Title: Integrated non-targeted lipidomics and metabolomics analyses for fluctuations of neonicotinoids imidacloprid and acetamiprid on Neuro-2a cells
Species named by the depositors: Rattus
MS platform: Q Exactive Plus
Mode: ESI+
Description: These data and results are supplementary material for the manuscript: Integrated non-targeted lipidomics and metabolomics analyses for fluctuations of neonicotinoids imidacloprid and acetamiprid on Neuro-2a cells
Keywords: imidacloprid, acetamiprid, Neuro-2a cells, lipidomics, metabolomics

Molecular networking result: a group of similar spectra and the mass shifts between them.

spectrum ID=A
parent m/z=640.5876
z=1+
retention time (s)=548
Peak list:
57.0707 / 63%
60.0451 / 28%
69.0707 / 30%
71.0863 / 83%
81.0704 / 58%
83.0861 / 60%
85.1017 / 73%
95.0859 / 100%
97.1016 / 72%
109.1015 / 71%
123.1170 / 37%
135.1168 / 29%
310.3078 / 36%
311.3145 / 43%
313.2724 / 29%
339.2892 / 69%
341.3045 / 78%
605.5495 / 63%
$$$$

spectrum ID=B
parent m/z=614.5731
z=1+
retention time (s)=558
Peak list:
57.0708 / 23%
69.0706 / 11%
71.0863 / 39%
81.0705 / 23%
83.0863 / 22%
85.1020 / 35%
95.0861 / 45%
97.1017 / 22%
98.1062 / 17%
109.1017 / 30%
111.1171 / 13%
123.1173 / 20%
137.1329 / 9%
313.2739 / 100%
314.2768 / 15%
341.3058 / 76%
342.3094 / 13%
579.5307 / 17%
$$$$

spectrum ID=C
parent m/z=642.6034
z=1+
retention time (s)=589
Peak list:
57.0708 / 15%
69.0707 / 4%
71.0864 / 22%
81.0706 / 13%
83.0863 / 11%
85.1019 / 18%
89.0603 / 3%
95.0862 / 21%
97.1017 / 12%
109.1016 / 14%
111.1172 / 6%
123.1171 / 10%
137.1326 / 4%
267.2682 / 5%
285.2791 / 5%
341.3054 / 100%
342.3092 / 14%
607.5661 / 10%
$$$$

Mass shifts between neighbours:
C vs B: delta m/z 28.0303, +C2H4
A vs B: delta m/z 26.0146, +C2H2

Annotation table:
C: Lipid: DG 18:0_18:0 (C39H76O5, [M+NH4]+). Branching and the place of the chain on the backbone are not determined.
B: Likely formula C37H72O5 ([M+NH4]+, ion C37H76NO5+). Class: Glycerolipids.
A: The ion is C39H78NO5+.
